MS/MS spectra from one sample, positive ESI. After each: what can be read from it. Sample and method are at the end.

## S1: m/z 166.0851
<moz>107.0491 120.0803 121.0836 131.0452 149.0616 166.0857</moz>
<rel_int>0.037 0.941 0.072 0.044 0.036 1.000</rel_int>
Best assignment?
The ion is C9H12NO2+. (p = 0.92). Elutes at 0.9 min.
Fragment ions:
  120.0803: C8H10N+ (loss of CH2O2)
  166.0857: C9H12NO2+ (precursor)

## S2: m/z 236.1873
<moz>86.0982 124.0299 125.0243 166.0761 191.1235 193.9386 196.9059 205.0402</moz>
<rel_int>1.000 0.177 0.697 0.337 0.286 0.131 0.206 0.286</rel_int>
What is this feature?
Not annotated. Elutes at 1.7 min.

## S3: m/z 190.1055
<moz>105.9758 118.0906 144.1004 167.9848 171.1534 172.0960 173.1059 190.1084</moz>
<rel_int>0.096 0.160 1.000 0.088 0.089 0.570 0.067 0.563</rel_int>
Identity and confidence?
The ion is C8H16NO4+. (p = 1.00). Elutes at 2.3 min.
Fragment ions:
  144.1004: C7H14NO2+ (loss of CH2O2)
  172.0960: C8H14NO3+ (loss of H2O)
  190.1084: C8H16NO4+ (precursor)

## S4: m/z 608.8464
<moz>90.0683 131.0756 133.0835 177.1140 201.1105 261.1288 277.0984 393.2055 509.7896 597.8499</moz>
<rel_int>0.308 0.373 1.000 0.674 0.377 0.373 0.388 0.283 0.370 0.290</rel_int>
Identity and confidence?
Unassigned. Elutes at 3.5 min.

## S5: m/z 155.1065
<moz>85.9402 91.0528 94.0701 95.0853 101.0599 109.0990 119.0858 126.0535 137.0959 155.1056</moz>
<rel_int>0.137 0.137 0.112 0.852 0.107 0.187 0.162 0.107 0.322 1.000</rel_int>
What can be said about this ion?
Likely formula C9H14O2 ([M+H]+, ion C9H15O2+). Class: Lactones. (p = 0.95). Elutes at 3.7 min.
Possible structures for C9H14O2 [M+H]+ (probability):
  Octahydrocoumarin, trans-(-)-, O=C1CCC2CCCCC2O1 33%
  5-pent-1-enyloxolan-2-one, CCCC=CC1CCC(=O)O1 18%
  5-(3-methylbut-1-enyl)oxolan-2-one, CC(C)C=CC1CCC(=O)O1 5%
  5-(2,2-dimethylcyclopropyl)oxolan-2-one, CC1(C)CC1C1CCC(=O)O1 3%
  not listed 41%
Fragment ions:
  91.0528: C7H7+ (loss of C2H8O2)
  95.0853: C7H11+ (loss of C2H4O2)
  101.0599: C5H9O2+ (loss of C4H6)
  119.0858: C9H11+ (loss of 2 H2O)
  137.0959: C9H13O+ (loss of H2O)
  155.1056: C9H15O2+ (precursor)

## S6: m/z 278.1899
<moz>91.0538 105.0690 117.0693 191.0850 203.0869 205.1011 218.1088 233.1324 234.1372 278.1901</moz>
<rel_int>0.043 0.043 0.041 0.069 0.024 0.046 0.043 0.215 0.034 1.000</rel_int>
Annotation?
The ion is C20H24N+. (p = 1.00). Elutes at 4.2 min.
Fragment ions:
  91.0538: C7H7+ (loss of C13H17N)
  105.0690: C8H9+ (loss of C12H15N)
  117.0693: C9H9+ (loss of C11H15N)
  191.0850: C15H11+ (loss of C5H13N)
  205.1011: C16H13+ (loss of C4H11N)
  218.1088: C17H14+•
  233.1324: C18H17+ (loss of C2H7N)
  278.1901: C20H24N+ (precursor)

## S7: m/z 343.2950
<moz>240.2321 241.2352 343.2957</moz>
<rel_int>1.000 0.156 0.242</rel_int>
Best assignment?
The ion is C19H39N2O3+. Class: Carboxylic acids and derivatives. (p = 1.00). Elutes at 4.7 min.
Fragment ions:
  240.2321: C15H30NO+ (loss of C4H9NO2)
  343.2957: C19H39N2O3+ (precursor)

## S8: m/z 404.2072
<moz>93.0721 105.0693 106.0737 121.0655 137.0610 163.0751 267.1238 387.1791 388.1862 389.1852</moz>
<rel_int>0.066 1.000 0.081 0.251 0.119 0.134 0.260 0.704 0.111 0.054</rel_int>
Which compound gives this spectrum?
Likely formula C22H26O6 ([M+NH4]+, ion C22H30NO6+). (p = 0.94). Elutes at 4.8 min.
Possible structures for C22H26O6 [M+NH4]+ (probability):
  Cc1ccc(C2OC3COC(c4ccc(C)cc4)OC3C(C(O)CO)O2)cc1 47%
  Cc1cccc(C2OC3COC(c4cccc(C)c4)OC3C(C(O)CO)O2)c1 6%
  Cc1ccccc1C1OC2COC(c3ccccc3C)OC2C(C(O)CO)O1 5%
  Cc1ccc(C2OCC(C3OC(c4ccc(C)cc4)OC3C(O)CO)O2)cc1 4%
  not listed 38%
Fragment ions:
  105.0693: C8H9+
  121.0655: C8H9O+
  163.0751: C10H11O2+
  267.1238: C14H19O5+ (loss of C8H11NO)
  387.1791: C22H27O6+ (loss of NH3)
  388.1862: C22H28O6+•

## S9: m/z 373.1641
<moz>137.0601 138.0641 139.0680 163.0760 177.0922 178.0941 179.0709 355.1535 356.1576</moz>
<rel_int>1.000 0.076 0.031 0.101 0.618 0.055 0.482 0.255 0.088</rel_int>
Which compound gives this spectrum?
Tetrahydrocurcumin, C21H24O6, [M+H]+, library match (level 2). SMILES COc1cc(CCC(=O)CC(=O)CCc2ccc(O)c(OC)c2)ccc1O. Elutes at 4.9 min.
Fragment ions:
  137.0601: C8H9O2+
  163.0760: C10H11O2+
  179.0709: C10H11O3+ (loss of C11H14O3)
  355.1535: C21H23O5+ (loss of H2O)

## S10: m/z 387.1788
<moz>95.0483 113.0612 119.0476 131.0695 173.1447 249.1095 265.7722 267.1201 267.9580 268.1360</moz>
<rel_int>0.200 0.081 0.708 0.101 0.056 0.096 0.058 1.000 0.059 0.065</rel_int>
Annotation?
Likely formula C22H26O6 ([M+H]+, ion C22H27O6+). Class: Benzene and substituted derivatives. (p = 0.93). Elutes at 5.3 min.
Possible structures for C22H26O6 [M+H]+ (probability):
  Cc1ccc(C2OC3COC(c4ccc(C)cc4)OC3C(C(O)CO)O2)cc1 25%
  Cc1ccc(C2OCC(C(O)C(O)C3COC(c4ccc(C)cc4)O3)O2)cc1 15%
  not listed 60%
Fragment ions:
  95.0483: C6H7O+
  119.0476: C8H7O+
  131.0695: C6H11O3+
  267.1201: C14H19O5+ (loss of C8H8O)

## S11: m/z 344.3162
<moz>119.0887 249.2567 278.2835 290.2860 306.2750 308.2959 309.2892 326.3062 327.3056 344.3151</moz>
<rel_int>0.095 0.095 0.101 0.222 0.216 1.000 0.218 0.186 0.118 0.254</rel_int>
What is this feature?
The ion is C20H42NO3+. (p = 0.99). Elutes at 5.4 min.
Fragment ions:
  249.2567: C18H33+ (loss of C2H9NO3)
  278.2835: C19H36N+ (loss of CH6O3)
  308.2959: C20H38NO+ (loss of 2 H2O)
  326.3062: C20H40NO2+ (loss of H2O)
  344.3151: C20H42NO3+ (precursor)

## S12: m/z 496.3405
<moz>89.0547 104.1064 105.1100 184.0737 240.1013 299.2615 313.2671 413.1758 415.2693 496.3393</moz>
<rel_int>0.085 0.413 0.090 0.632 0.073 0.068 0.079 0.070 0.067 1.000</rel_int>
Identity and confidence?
LPC 16:0, C24H50NO7P, [M+H]+; lysophosphatidylcholine by its class-specific fragments. The spectrum gives chain length, not branching or attachment site. Elutes at 5.9 min.
Fragment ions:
  104.1064: C5H14NO+
  184.0737: C5H15NO4P+
  299.2615: C21H33N+•
  496.3393: C24H51NO7P+ (precursor)

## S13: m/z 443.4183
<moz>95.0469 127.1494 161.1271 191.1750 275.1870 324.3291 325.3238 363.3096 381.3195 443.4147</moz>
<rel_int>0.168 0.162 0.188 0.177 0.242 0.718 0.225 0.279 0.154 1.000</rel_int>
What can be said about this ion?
No confident match or formula. Elutes at 6.1 min.

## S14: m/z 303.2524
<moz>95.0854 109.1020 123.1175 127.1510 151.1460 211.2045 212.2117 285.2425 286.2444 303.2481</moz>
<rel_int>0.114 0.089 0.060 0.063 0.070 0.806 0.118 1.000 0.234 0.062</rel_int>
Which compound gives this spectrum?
Lipid MG 14:0 (C17H34O4, [M+H]+), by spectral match. Branching and the place of the chain on the backbone are not determined. Elutes at 6.5 min.
Fragment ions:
  95.0854: C7H11+
  109.1020: C8H13+ (loss of C9H22O4)
  123.1175: C9H15+ (loss of C8H20O4)
  211.2045: C14H27O+ (loss of C3H8O3)
  285.2425: C17H33O3+ (loss of H2O)

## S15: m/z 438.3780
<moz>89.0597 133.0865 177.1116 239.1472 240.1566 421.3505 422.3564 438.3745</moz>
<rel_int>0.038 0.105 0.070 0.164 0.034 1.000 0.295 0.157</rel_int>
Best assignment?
Likely formula C23H48O6 ([M+NH4]+, ion C23H52NO6+). Class: Organooxygen compounds. (p = 0.96). Elutes at 7.0 min.
Possible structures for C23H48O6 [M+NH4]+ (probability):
  2-[2-[2-[2-(2-tridecoxyethoxy)ethoxy]ethoxy]ethoxy]ethanol, CCCCCCCCCCCCCOCCOCCOCCOCCOCCO 37%
  CCCCCCCCCCC(C)COCCOCCOCCOCCOCCO (in silico) 3%
  not listed 60%
Fragment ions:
  239.1472: C10H23O6+ (loss of C13H29N)
  421.3505: C23H49O6+ (loss of NH3)
  438.3745: C23H52NO6+ (precursor)

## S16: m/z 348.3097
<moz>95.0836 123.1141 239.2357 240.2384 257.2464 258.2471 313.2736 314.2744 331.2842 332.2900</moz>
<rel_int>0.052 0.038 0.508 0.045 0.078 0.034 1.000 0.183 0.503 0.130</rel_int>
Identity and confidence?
Tentative: MG 16:0 (C19H38O4, [M+NH4]+). Elutes at 7.1 min.
Fragment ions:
  239.2357: C16H31O+ (loss of C3H11NO3)
  257.2464: C16H33O2+ (loss of C3H9NO2)
  313.2736: C19H37O3+ (loss of H2O + NH3)
  331.2842: C19H39O4+ (loss of NH3)

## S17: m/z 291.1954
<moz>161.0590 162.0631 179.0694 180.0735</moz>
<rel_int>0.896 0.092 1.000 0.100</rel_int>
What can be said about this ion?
C18H26O3, seen as [M+H]+; assigned to Octinoxate, CCCCC(CC)COC(=O)C=Cc1ccc(OC)cc1. Class: Cinnamic acids and derivatives. (p = 1.00). Elutes at 7.2 min.
Possible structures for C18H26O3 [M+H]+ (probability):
  Octinoxate, CCCCC(CC)COC(=O)C=Cc1ccc(OC)cc1 100%
  not listed 0%
Fragment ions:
  161.0590: C10H9O2+ (loss of C8H18O)
  179.0694: C10H11O3+ (loss of C8H16)

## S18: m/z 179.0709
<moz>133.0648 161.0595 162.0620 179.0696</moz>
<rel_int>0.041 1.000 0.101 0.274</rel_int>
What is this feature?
The ion is C10H11O3+. May be an in-source fragment. (p = 1.00). Elutes at 7.2 min.
Fragment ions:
  133.0648: C9H9O+ (loss of CH2O2)
  161.0595: C10H9O2+ (loss of H2O)
  179.0696: C10H11O3+ (precursor)

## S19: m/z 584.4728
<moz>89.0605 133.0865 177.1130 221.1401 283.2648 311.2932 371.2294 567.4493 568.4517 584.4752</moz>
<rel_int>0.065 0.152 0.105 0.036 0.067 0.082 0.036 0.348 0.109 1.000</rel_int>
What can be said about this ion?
Likely formula C30H62O9 ([M+NH4]+, ion C30H66NO9+). (p = 0.93). Elutes at 7.2 min.
Possible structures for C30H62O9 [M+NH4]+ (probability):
  CCCCCCCCCCCCCCOCCOCCOCCOCCOCCOCCOCCOCCO 51%
  not listed 49%
Fragment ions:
  89.0605: C4H9O2+
  133.0865: C6H13O3+
  177.1130: C8H17O4+
  221.1401: C13H19NO2+•
  311.2932: C20H39O2+
  371.2294: C16H35O9+
  567.4493: C30H63O9+ (loss of NH3)
  584.4752: C30H66NO9+ (precursor)

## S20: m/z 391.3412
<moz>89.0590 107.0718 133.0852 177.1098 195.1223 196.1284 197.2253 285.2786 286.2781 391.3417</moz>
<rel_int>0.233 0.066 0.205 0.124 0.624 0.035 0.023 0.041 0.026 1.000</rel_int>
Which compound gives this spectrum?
Likely formula C22H46O5 ([M+H]+, ion C22H47O5+). (p = 0.98). Elutes at 7.3 min.
Possible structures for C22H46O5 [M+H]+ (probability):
  2-[2-[2-(2-tetradecoxyethoxy)ethoxy]ethoxy]ethanol, CCCCCCCCCCCCCCOCCOCCOCCOCCO 48%
  not listed 52%
Fragment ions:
  195.1223: C8H19O5+ (loss of C14H28)
  285.2786: C18H37O2+ (loss of C4H10O3)
  391.3417: C22H47O5+ (precursor)

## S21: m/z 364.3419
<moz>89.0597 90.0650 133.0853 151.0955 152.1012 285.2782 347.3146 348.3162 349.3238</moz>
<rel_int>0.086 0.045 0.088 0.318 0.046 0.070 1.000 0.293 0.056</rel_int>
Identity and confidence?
Likely formula C20H42O4 ([M+NH4]+, ion C20H46NO4+). (p = 0.98). Elutes at 7.3 min.
Possible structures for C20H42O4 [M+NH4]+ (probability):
  2-[2-(2-tetradecoxyethoxy)ethoxy]ethanol, CCCCCCCCCCCCCCOCCOCCOCCO 47%
  not listed 53%
Fragment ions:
  151.0955: C6H15O4+
  285.2782: C18H37O2+ (loss of C2H9NO2)
  347.3146: C20H43O4+ (loss of NH3)

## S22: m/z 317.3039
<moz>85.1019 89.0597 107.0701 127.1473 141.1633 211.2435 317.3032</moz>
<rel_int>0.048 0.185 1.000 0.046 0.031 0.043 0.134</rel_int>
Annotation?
Likely formula C19H40O3 ([M+H]+, ion C19H41O3+). (p = 0.98). Elutes at 7.6 min.
Possible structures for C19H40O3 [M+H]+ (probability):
  2-(2-pentadecoxyethoxy)ethanol, CCCCCCCCCCCCCCCOCCOCCO 50%
  2-[2-(3,7,11-trimethyldodecoxy)ethoxy]ethanol, CC(C)CCCC(C)CCCC(C)CCOCCOCCO 4%
  not listed 46%
Fragment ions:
  85.1019: C6H13+
  107.0701: C4H11O3+
  127.1473: C9H19+ (loss of C10H22O3)
  317.3032: C19H41O3+ (precursor)

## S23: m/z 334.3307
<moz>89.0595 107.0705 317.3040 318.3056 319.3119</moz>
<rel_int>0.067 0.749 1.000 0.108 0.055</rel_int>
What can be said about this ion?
Likely formula C19H40O3 ([M+NH4]+, ion C19H44NO3+). (p = 0.95). Elutes at 7.6 min.
Possible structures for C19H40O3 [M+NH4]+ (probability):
  2-(2-pentadecoxyethoxy)ethanol, CCCCCCCCCCCCCCCOCCOCCO 30%
  CC(C)CCCCCCCCCCCCOCCOCCO (in silico) 3%
  not listed 67%
Fragment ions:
  107.0705: C4H11O3+
  317.3040: C19H41O3+ (loss of NH3)

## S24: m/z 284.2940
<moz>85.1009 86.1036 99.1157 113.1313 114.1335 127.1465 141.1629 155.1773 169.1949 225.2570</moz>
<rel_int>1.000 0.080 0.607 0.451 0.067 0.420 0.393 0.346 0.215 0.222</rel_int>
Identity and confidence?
The ion is C18H38NO+. (p = 0.99). Elutes at 7.9 min.
Fragment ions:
  85.1009: C6H13+ (loss of C12H25NO)
  99.1157: C7H15+ (loss of C11H23NO)
  113.1313: C8H17+ (loss of C10H21NO)
  141.1629: C10H21+ (loss of C8H17NO)
  169.1949: C12H25+ (loss of C6H13NO)
  225.2570: C16H33+ (loss of C2H5NO)

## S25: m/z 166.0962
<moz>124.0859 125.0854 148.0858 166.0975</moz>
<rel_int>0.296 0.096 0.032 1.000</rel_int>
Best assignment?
Likely formula C8H11N3O ([M+H]+, ion C8H12N3O+). (p = 0.98). Elutes at 8.5 min.
Possible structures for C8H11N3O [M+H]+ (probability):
  N-(4,6-dimethylpyrimidin-2-yl)acetamide, CC(=O)Nc1nc(C)cc(C)n1 5%
  N-(2,5-dimethylpyrimidin-4-yl)acetamide, CC(=O)Nc1nc(C)ncc1C (in silico) 5%
  not listed 90%
Fragment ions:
  124.0859: C6H10N3+ (loss of C2H2O)
  148.0858: C8H10N3+ (loss of H2O)
  166.0975: C8H12N3O+ (precursor)

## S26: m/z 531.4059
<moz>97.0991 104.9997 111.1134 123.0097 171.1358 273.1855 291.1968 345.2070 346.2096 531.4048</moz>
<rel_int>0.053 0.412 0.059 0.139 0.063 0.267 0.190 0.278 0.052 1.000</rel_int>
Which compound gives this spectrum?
[M+H]+ of C30H58O5S; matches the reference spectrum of CCCCCCCCCCCCOC(=O)CCSCCC(=O)OCCCCCCC(O)CCCCC. The spectrum does not place double bonds or branches. Elutes at 8.9 min.
Fragment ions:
  104.9997: C3H5O2S+
  123.0097: C3H7O3S+
  345.2070: C18H33O4S+ (loss of C12H26O)
  531.4048: C30H59O5S+ (precursor)

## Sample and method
Species: Homo sapiens
Instrument: maXis
Preparation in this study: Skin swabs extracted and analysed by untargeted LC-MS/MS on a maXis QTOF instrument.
Clinical group: psoriasis
Material: skin swab
Study: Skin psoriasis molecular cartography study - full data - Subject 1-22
Tags: Skin, Psoriasis
Repository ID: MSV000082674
